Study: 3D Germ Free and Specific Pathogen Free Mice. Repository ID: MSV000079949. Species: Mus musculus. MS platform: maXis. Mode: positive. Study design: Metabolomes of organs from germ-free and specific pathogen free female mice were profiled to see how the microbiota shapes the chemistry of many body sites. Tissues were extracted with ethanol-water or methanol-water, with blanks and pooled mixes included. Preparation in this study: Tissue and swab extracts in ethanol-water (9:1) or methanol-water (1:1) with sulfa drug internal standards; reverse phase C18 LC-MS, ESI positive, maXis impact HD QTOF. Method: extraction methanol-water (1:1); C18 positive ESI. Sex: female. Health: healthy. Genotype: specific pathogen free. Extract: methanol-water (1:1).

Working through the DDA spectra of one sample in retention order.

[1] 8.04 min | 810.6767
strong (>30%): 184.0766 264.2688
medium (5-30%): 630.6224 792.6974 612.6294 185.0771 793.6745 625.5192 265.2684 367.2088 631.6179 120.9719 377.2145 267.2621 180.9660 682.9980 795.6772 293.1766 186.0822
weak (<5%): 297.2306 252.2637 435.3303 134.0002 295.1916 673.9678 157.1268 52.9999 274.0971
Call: Level 3: HexCer 18:1;O2/24:1 | C48H91NO8 | [M+H]+.
Peak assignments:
m/z 184.0766 C12H10NO+
m/z 264.2688 C18H34N+
m/z 295.1916 C17H27O4+
m/z 435.3303 C23H47O7+
m/z 612.6294 C39H82NO3+ (loss of C9H10O5)
m/z 631.6179 C46H79+ (loss of C2H13NO8)

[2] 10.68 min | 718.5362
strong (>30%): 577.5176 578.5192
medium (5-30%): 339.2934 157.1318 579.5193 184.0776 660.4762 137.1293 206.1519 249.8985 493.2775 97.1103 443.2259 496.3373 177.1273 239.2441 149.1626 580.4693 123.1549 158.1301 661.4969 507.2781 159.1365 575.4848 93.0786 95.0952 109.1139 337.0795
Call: Composition C39H77NO8P+; not identified further. Likely class: Glycerophospholipids. (p = 0.99).
Peak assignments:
m/z 177.1273 C12H17O+
m/z 339.2934 C24H37N+•
m/z 496.3373 C24H51NO7P+
m/z 577.5176 C37H69O4+ (loss of C2H8NO4P)

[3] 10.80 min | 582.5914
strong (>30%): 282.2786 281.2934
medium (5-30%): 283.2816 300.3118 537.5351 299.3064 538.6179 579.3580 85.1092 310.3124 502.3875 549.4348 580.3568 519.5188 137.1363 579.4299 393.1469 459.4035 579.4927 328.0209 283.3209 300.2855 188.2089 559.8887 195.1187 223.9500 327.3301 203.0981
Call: Composition C36H76N3O2+; not identified further. Another ion of the same compound would help confirm this. (p = 0.95).
Peak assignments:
m/z 281.2934 C18H37N2+
m/z 282.2786 C18H36NO+
m/z 299.3064 C18H39N2O+
m/z 537.5351 C34H69N2O2+ (loss of C2H7N)

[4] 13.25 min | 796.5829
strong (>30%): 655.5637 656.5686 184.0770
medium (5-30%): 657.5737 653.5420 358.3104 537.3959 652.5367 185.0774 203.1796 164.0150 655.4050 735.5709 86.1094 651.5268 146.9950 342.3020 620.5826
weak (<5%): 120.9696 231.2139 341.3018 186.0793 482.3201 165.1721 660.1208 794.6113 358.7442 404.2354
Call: Composition C45H83NO8P+; not identified further. Likely class: Glycerophospholipids. (p = 0.98).
Peak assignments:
m/z 203.1796 C15H23+
m/z 342.3020 C20H40NO3+
m/z 358.3104 C24H40NO+
m/z 655.5637 C43H75O4+ (loss of C2H8NO4P)
m/z 735.5709 C44H80O6P+ (loss of CH3NO2)
